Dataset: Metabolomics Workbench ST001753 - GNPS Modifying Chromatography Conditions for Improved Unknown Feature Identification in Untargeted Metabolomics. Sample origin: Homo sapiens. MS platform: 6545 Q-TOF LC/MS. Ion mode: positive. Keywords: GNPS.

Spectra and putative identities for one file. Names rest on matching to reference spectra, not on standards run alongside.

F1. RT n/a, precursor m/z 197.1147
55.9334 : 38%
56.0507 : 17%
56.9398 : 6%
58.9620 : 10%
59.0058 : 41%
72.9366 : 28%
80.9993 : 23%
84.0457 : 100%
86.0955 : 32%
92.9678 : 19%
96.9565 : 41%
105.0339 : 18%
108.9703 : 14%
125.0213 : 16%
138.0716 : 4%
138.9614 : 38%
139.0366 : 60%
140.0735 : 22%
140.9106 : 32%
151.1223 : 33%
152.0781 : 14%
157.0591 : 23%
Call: Unassigned.

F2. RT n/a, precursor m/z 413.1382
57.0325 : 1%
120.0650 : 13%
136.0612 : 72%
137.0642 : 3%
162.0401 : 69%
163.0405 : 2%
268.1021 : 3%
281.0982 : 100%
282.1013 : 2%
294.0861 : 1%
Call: No annotation.

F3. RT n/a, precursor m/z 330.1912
43.0177 : 11% [C2H3O+]
60.0800 : 46% [C3H10N+]
72.0793 : 5%
74.0598 : 6% [C3H8NO+]
84.0797 : 17% [C5H10N+]
85.0284 : 95% [C4H5O2+]
87.0431 : 12% [C4H7O2+]
95.0835 : 10%
103.0381 : 7% [C4H7O3+]
105.0682 : 8%
123.0809 : 81% [C8H11O+]
131.0701 : 4% [C6H11O3+]
132.0108 : 5%
133.0655 : 6%
142.0928 : 9%
151.0745 : 100% [C9H11O2+]
152.0765 : 7%
169.0838 : 25%
175.1179 : 4%
253.1040 : 19%
294.1255 : 4%
330.1899 : 91% [C16H28NO6+ precursor]
Call: acylcarnitine; CAR 9:2;O2; C16H27NO6; [M+H]+.

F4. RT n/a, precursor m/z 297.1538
45.0340 : 100% [C2H5O+]
56.0497 : 10%
59.0487 : 6% [C3H7O+]
74.0584 : 2%
77.0593 : 3%
81.0325 : 2%
87.0438 : 26% [C4H7O2+]
89.0592 : 38% [C4H9O2+]
103.0386 : 70% [C4H7O3+]
103.0724 : 4%
104.0394 : 2%
104.0525 : 10%
129.9807 : 3%
131.0433 : 2%
131.0689 : 12%
133.0837 : 6%
160.9905 : 2%
175.0903 : 2%
206.0943 : 2%
207.0211 : 2%
207.0992 : 2%
223.0908 : 2%
Call: Ion C12H25O8+, likely [M+H]+ of C12H24O8; structure open. Estimated probability 0.96.

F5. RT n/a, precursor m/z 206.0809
51.0238 : 3%
70.0634 : 3%
84.0810 : 2%
91.0537 : 5%
103.0539 : 2% [C8H7+]
115.0536 : 5% [C9H7+ (C2H5NO3 lost)]
117.0565 : 12% [C8H7N+•]
118.0646 : 100% [C8H8N+ (*c1c[nH]c2ccccc12)]
130.0652 : 74% [C9H8N+ indolylmethyl (quinolinium)]
131.0723 : 12% [C9H9N+•]
132.0807 : 25% [C9H10N+ (*Cc1c[nH]c2ccccc12)]
132.9731 : 2%
142.0658 : 12% [C10H8N+ (CH2O2 + H2O lost)]
143.0715 : 9%
144.0431 : 1%
144.0800 : 17% [C10H10N+ (CH2O3 lost)]
146.0602 : 36% [C9H8NO+ (C2H4O2 lost)]
160.0749 : 29% [C10H10NO+ (CH2O2 lost)]
170.0594 : 46% [C11H8NO+ (2 H2O lost)]
188.0400 : 2%
188.0700 : 39% [C11H10NO2+ (H2O lost)]
206.0810 : 9% [C11H12NO3+ precursor]
Call: Putatively Indolelactic acid (C11H11NO3, [M+H]+): O=C(O)C(O)Cc1c[nH]c2ccccc12. Class: Organoheterocyclic compounds / Indoles and derivatives.

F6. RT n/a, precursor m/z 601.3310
86.0968 : 23% [C5H12N+]
131.1183 : 7% [C6H15N2O+]
225.1232 : 11% [C11H17N2O3+]
228.1329 : 25% [C10H18N3O3+]
242.1490 : 83% [C11H20N3O3+]
243.1501 : 5%
247.1026 : 18% [C8H15N4O5+]
294.1435 : 7% [C14H20N3O4+]
343.1582 : 8%
355.2319 : 36%
356.2337 : 4%
360.1862 : 82% [C14H26N5O6+]
361.1898 : 10%
469.2736 : 30%
471.2205 : 7%
488.2458 : 7% [C19H34N7O8+]
566.2921 : 4% [C25H40N7O8+ (H2O + NH3 lost)]
567.2845 : 4%
583.3159 : 5% [C25H43N8O8+ (H2O lost)]
584.3033 : 27% [C25H42N7O9+ (NH3 lost)]
585.3085 : 4%
601.3281 : 100% [C25H45N8O9+ precursor]
Call: Ion C25H45N8O9+, likely [M+H]+ of C25H44N8O9; structure open. Class: Polypeptides. Estimated probability 0.99.

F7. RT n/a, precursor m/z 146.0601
57.9354 : 2%
57.9430 : 1%
59.9302 : 2%
71.9281 : 1%
82.9641 : 1%
88.0015 : 1%
90.0466 : 2%
91.0541 : 53% [C7H7+ (C2HNO lost)]
100.9556 : 1%
117.0567 : 14% [C8H7N+•]
118.0651 : 100% [C8H8N+ (CO lost)]
128.0475 : 5%
146.0614 : 10%
Call: Ion formula C9H8NO+; adduct and structure open. Estimated probability 1.00.

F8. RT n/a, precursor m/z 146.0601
56.9406 : 1%
57.9349 : 5%
57.9727 : 1%
65.0390 : 2%
67.9351 : 1%
71.9515 : 3%
84.0804 : 1%
91.0540 : 41% [C7H7+ (C2HNO lost)]
117.0579 : 14% [C8H7N+•]
118.0652 : 100% [C8H8N+ (CO lost)]
128.0493 : 4%
146.0607 : 10% [C9H8NO+ precursor]
Call: Ion formula C9H8NO+; adduct and structure open. Estimated probability 1.00.

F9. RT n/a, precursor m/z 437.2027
60.0443 : 7% [C2H6NO+]
70.0645 : 8% [C4H8N+]
86.0956 : 5% [C5H12N+]
87.0552 : 10% [C3H7N2O+]
105.1070 : 2%
116.0703 : 57% [C5H10NO2+]
120.0807 : 7% [C8H10N+]
157.0970 : 5% [C7H13N2O2+]
185.0913 : 35% [C8H13N2O3+]
203.0666 : 4% [C7H11N2O5+]
203.1023 : 100% [C8H15N2O4+]
204.1062 : 7%
207.1120 : 64% [C11H15N2O2+]
208.1159 : 6%
235.1063 : 43% [C12H15N2O3+]
236.1088 : 4%
294.1476 : 2%
300.1191 : 3%
316.1473 : 2%
322.1373 : 14%
332.1615 : 3%
419.1886 : 3%
Call: Ion C20H29N4O7+, likely [M+H]+ of C20H28N4O7; structure open. Class: Polypeptides. Estimated probability 0.99.
Ranked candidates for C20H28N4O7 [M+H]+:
  NC(CO)C(=O)NC(Cc1ccccc1)C(=O)NC(CO)C(=O)N1CCCC1C(=O)O (in silico) (0.17)
  something else (0.83)

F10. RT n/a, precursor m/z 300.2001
45.0340 : 100% [C2H5O+]
89.0598 : 88% [C4H9O2+ (*CCOCCO)]
133.0858 : 30% [C6H13O3+ (*CCOCCOCCO)]
177.1120 : 6%
195.1199 : 1%
239.1481 : 2%
283.1754 : 4%
Call: C12H26O7, seen as [M+NH4]+; assigned to Hexaethylene glycol, OCCOCCOCCOCCOCCOCCO. Estimated probability 0.91.
Ranked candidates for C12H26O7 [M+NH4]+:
  Hexaethylene glycol, OCCOCCOCCOCCOCCOCCO (0.91)
  something else (0.09)

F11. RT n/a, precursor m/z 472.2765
70.0659 : 15% [C4H8N+]
72.0812 : 25% [C4H10N+]
86.0962 : 8% [C5H12N+]
127.0855 : 8% [C6H11N2O+]
129.1026 : 4%
155.0805 : 86% [C7H11N2O2+]
201.1212 : 4%
213.1586 : 7% [C11H21N2O2+]
219.1322 : 5%
226.1543 : 24% [C11H20N3O2+]
248.1224 : 3%
254.1490 : 100% [C12H20N3O3+]
255.1562 : 10% [C12H21N3O3+•]
300.1902 : 4%
339.2383 : 39%
340.2314 : 4% [C15H34NO7+]
367.2320 : 40% [C18H31N4O4+]
368.2397 : 6% [C15H34N3O7+]
385.2494 : 4%
398.9978 : 3%
454.2617 : 10%
472.2740 : 54% [C21H38N5O7+ precursor]
Call: Ion C21H38N5O7+, likely [M+H]+ of C21H37N5O7; structure open. Class: Polypeptides. Estimated probability 0.96.
Ranked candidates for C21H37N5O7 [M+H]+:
  CCC(C)C(NC(=O)C(NC(=O)CNC(=O)C1CCCN1)C(C)C)C(=O)NC(CO)C(=O)O (in silico) (0.10)
  CC(C)CC(NC(=O)C(NC(=O)CNC(=O)C1CCCN1)C(C)C)C(=O)NC(CO)C(=O)O (in silico) (0.04)
  something else (0.86)

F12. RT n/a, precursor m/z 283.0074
45.0340 : 100% [C2H5O+]
73.0628 : 2%
87.0436 : 4% [C4H7O2+]
89.0598 : 53%
117.0573 : 9%
133.0854 : 9%
143.0726 : 24% [C10H9N+•]
143.1156 : 2%
145.0503 : 5%
158.0822 : 4%
159.0701 : 3%
169.0514 : 5%
187.0626 : 2%
195.9761 : 2%
209.9918 : 4%
221.9522 : 3%
221.9841 : 2%
223.9697 : 87% [C9H7BrNO+ (C2H5NO lost)]
224.9727 : 2%
237.0043 : 4%
247.9622 : 2%
265.9801 : 42% [C11H9BrNO2+ (NH3 lost)]
Call: Ion C11H12BrN2O2+, likely [M+H]+ of C11H11BrN2O2; structure open. Estimated probability 0.71.
Ranked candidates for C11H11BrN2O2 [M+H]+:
  5-Bromo-tryptophan, NC(Cc1c[nH]c2ccc(Br)cc12)C(=O)O (0.18)
  2-amino-3-(6-bromo-1H-indol-3-yl)propanoic acid, NC(Cc1c[nH]c2cc(Br)ccc12)C(=O)O (0.04)
  something else (0.78)

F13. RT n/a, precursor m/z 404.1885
70.0276 : 4%
70.0648 : 6% [C4H8N+]
71.0482 : 3%
72.0794 : 3%
115.0499 : 3%
157.0729 : 3%
158.0902 : 7%
175.1186 : 22% [C6H15N4O2+]
195.0737 : 4%
210.0855 : 3%
212.0676 : 2%
213.0877 : 3%
230.0774 : 6% [C8H12N3O5+]
238.0762 : 3%
272.1335 : 14% [C10H18N5O4+]
274.1195 : 4%
289.1608 : 100% [C10H21N6O4+]
310.1190 : 3%
313.1619 : 4%
359.1682 : 5%
387.1617 : 10% [C14H23N6O7+ (NH3 lost)]
404.1870 : 50% [C14H26N7O7+ precursor]
Call: Ion C14H26N7O7+, likely [M+H]+ of C14H25N7O7; structure open. Estimated probability 0.96.
Ranked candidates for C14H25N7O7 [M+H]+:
  Asp-Asn-Arg, NC(=O)CC(NC(=O)C(N)CC(=O)O)C(=O)NC(CCCN=C(N)N)C(=O)O (0.52)
  something else (0.48)

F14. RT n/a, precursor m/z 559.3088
70.0652 : 2% [C4H8N+]
72.0806 : 1%
86.0960 : 4% [C5H12N+]
127.0850 : 1%
155.0812 : 11% [C7H11N2O2+]
193.0789 : 1%
226.1539 : 2% [C11H20N3O2+]
254.1490 : 34% [C12H20N3O3+]
255.1522 : 1%
288.1575 : 2%
306.1635 : 1%
339.2379 : 9%
341.1798 : 1%
367.2323 : 18%
368.2341 : 2%
426.2691 : 2%
436.2548 : 3%
454.2653 : 10% [C21H36N5O6+]
455.2711 : 2%
523.2836 : 2%
541.2905 : 2%
559.3071 : 100% [C24H43N6O9+ precursor]
Call: Ion C24H43N6O9+, likely [M+H]+ of C24H42N6O9; structure open. Class: Polypeptides. Estimated probability 0.94.
Ranked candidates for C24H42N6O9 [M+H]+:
  CC(C)CC(NC(=O)C(NC(=O)CNC(=O)C1CCCN1)C(C)C)C(=O)NC(CO)C(=O)NC(CO)C(=O)O (0.23)
  CCC(C)C(NC(=O)C(NC(=O)CNC(=O)C1CCCN1)C(C)C)C(=O)NC(CO)C(=O)NC(CO)C(=O)O (in silico) (0.04)
  something else (0.73)

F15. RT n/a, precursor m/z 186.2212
55.0188 : 7%
57.0692 : 38% [C4H9+]
68.9417 : 6%
69.0701 : 7% [C5H9+]
72.9350 : 11%
73.0286 : 15%
74.0964 : 30% [C4H12N+]
82.9595 : 5%
83.0488 : 8%
84.0791 : 8%
86.0983 : 7%
97.9709 : 10%
98.0215 : 7%
99.9601 : 15%
113.9639 : 28%
130.1594 : 100% [C8H20N+ (C4H8 lost)]
138.9813 : 10%
140.1399 : 13%
144.9604 : 10%
156.8892 : 8%
171.8576 : 6%
186.2208 : 94% [C12H28N+ precursor]
Call: Ion formula C12H28N+; adduct and structure open. Class: Organonitrogen compounds. Estimated probability 0.99.

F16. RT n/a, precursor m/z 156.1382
41.0391 : 13% [C3H5+]
43.0185 : 6% [C2H3O+]
43.0547 : 34% [C3H7+]
44.0139 : 15% [CH2NO+]
55.0544 : 21% [C4H7+]
57.0702 : 100% [C4H9+ (C5H9NO lost)]
58.0653 : 66% [C3H8N+ (C6H10O lost)]
69.0332 : 7% [C4H5O+ (C5H13N lost)]
69.0700 : 56% [C5H9+ (C4H9NO lost)]
71.0861 : 21% [C5H11+ (C4H7NO lost)]
83.0855 : 8% [C6H11+ (C3H7NO lost)]
86.0601 : 16% [C4H8NO+ (C5H10 lost)]
86.0966 : 66% [C5H12N+ (C4H6O lost)]
88.0753 : 9% [C4H10NO+ (C5H8 lost)]
94.9440 : 7%
96.9369 : 7%
97.0652 : 15% [C6H9O+ (C3H9N lost)]
97.1009 : 20% [C7H13+ (C2H5NO lost)]
100.0759 : 20% [C5H10NO+ (C4H8 lost)]
111.1167 : 26% [C8H15+ (CH3NO lost)]
114.0911 : 35% [C6H12NO+ (C3H6 lost)]
156.1380 : 58% [C9H18NO+ precursor]
Call: Ion C9H18NO+, likely [M+H]+ of C9H17NO; structure open. Estimated probability 0.96.

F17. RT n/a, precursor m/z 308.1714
81.0445 : 7% [C4H5N2+]
86.0964 : 5% [C5H12N+]
110.0707 : 63% [C5H8N3+]
116.0157 : 4%
121.0392 : 13% [C6H5N2O+]
126.0916 : 4% [C7H12NO+]
138.0643 : 11%
153.1024 : 8% [C8H13N2O+]
166.0584 : 6%
166.9860 : 5%
167.1188 : 3%
178.1314 : 16%
206.1280 : 6% [C11H16N3O+]
218.1529 : 3%
223.1553 : 20% [C11H19N4O+ (C3H3NO2 lost)]
244.1560 : 4% [C13H18N5+ (CH2O2 + H2O lost)]
245.1371 : 6%
251.1480 : 31%
252.9888 : 4%
262.1657 : 14% [C13H20N5O+ (CH2O2 lost)]
290.1603 : 100% [C14H20N5O2+ (H2O lost)]
291.1591 : 4%
Call: Ion C14H22N5O3+, likely [M+H]+ of C14H21N5O3; structure open. Class: Carboxylic acids and derivatives. Estimated probability 0.91.
Ranked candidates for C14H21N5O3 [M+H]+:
  CC(C)CC1NC(=O)CNC(=O)C(Cc2cnc[nH]2)NC1=O (in silico) (0.11)
  CC(C)CC1NC(=O)C(Cc2cnc[nH]2)NC(=O)CNC1=O (in silico) (0.09)
  something else (0.80)

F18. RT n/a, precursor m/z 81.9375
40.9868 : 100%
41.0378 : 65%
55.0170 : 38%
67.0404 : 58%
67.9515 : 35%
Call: Unassigned.

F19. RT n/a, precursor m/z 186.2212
41.0380 : 3% [C3H5+]
57.0700 : 29% [C4H9+]
65.9407 : 6%
70.9413 : 3%
70.9573 : 5%
72.0796 : 4% [C4H10N+]
72.9371 : 14%
74.0962 : 12% [C4H12N+]
81.9578 : 5%
83.9528 : 3%
84.9606 : 4%
86.9403 : 5%
100.9907 : 10%
116.9326 : 3%
124.9636 : 10%
127.0317 : 5%
128.1404 : 6%
129.1026 : 4%
130.1582 : 46% [C8H20N+ (C4H8 lost)]
140.1434 : 10%
140.9177 : 3%
186.2205 : 100% [C12H28N+ precursor]
Call: Ion formula C12H28N+; adduct and structure open. Estimated probability 0.99.

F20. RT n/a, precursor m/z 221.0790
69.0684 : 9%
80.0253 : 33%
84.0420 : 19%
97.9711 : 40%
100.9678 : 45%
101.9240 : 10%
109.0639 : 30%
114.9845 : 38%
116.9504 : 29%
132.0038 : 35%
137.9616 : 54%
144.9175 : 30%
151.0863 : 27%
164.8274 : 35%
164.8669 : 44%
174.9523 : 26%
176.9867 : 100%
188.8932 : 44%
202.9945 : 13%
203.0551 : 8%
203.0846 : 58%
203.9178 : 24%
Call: Unassigned.

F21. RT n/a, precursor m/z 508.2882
86.0961 : 5% [C5H12N+]
110.0714 : 17% [C5H8N3+]
197.1024 : 8%
208.0714 : 10% [C9H10N3O3+]
225.0972 : 85% [C9H13N4O3+]
226.1024 : 4%
251.1497 : 9% [C12H19N4O2+]
293.1617 : 4%
320.1736 : 6% [C20H22N3O+]
336.1659 : 36% [C15H22N5O4+]
338.1794 : 23%
367.2056 : 7%
376.2355 : 4%
377.1926 : 8% [C17H25N6O4+]
395.2028 : 100% [C17H27N6O5+]
396.2053 : 8%
449.2499 : 5% [C21H33N6O5+ (C2H5NO lost)]
462.2794 : 7% [C22H36N7O4+ (CH2O2 lost)]
480.2906 : 54% [C22H38N7O5+ (CO lost)]
481.2938 : 8%
490.2772 : 12% [C23H36N7O5+ (H2O lost)]
508.2855 : 68% [C23H38N7O6+ precursor]
Call: Ion C23H38N7O6+, likely [M+H]+ of C23H37N7O6; structure open. Estimated probability 0.98.

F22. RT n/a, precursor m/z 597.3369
86.0966 : 2% [C5H12N+]
110.0702 : 1% [C5H8N3+]
152.0803 : 1%
197.1014 : 2% [C7H17O6+]
203.1372 : 2%
207.0853 : 2% [C8H15O6+]
208.0706 : 2% [C9H10N3O3+]
225.0971 : 30%
284.1955 : 1%
336.1678 : 3%
338.1812 : 20%
339.1833 : 2%
373.2420 : 7%
395.2030 : 10% [C17H27N6O5+]
396.2045 : 1%
480.2921 : 4% [C22H38N7O5+]
490.2759 : 2% [C23H36N7O5+]
508.2856 : 22% [C23H38N7O6+ (C3H7NO2 lost)]
509.2887 : 3%
510.3026 : 2% [C23H40N7O6+ (C3H5NO2 lost)]
579.3240 : 4% [C26H43N8O7+ (H2O lost)]
597.3342 : 100% [C26H45N8O8+ precursor]
Call: Ion C26H45N8O8+, likely [M+H]+ of C26H44N8O8; structure open. Class: Polypeptides. Estimated probability 0.91.

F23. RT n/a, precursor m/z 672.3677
101.0711 : 15% [C4H9N2O+]
157.1337 : 6% [C8H17N2O+]
185.1295 : 13%
197.1287 : 6% [C10H17N2O2+]
230.0759 : 5% [C8H12N3O5+]
313.1872 : 56%
314.1863 : 6% [C18H24N3O2+]
360.1841 : 22%
426.2696 : 32%
471.2196 : 9%
488.2455 : 20% [C19H34N7O8+]
489.2468 : 7%
523.2843 : 7%
525.2278 : 5%
540.3124 : 28% [C24H42N7O7+]
541.3027 : 6%
541.3229 : 6%
638.3144 : 5%
654.3555 : 10% [C28H48N9O9+ (H2O lost)]
655.3375 : 25% [C28H47N8O10+ (NH3 lost)]
656.3408 : 7%
672.3641 : 100% [C28H50N9O10+ precursor]
Call: Ion C28H50N9O10+, likely [M+H]+ of C28H49N9O10; structure open. Estimated probability 0.97.

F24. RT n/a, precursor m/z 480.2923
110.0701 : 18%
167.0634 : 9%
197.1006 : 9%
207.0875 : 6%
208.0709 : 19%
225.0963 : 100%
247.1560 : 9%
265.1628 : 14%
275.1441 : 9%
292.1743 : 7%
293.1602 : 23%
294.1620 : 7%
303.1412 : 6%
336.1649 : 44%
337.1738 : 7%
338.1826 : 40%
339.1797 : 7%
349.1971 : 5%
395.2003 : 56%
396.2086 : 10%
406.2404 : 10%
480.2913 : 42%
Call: Unassigned.

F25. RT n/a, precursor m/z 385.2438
70.0651 : 57% [C4H8N+]
72.0811 : 35% [C4H10N+]
85.0822 : 3%
127.0873 : 12%
129.1014 : 4% [C6H13N2O+]
132.1017 : 6% [C6H14NO2+]
155.0807 : 100% [C7H11N2O2+]
156.0849 : 3%
157.0980 : 10%
175.1167 : 3%
209.1149 : 3%
226.1538 : 18% [C11H20N3O2+]
231.1677 : 23%
254.1483 : 53% [C12H20N3O3+]
255.1528 : 5%
269.1345 : 3%
272.1580 : 7%
288.1887 : 6%
334.7240 : 3%
339.2339 : 3%
356.2355 : 3%
385.2437 : 17% [C18H33N4O5+ precursor]
Call: Ion C18H33N4O5+, likely [M+H]+ of C18H32N4O5; structure open. Class: Polypeptides. Estimated probability 0.98.
Ranked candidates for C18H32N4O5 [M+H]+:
  CC(C)CC(NC(=O)C(NC(=O)CNC(=O)C1CCCN1)C(C)C)C(=O)O (in silico) (0.10)
  CCC(C)C(NC(=O)C(NC(=O)CNC(=O)C1CCCN1)C(C)C)C(=O)O (in silico) (0.07)
  something else (0.83)
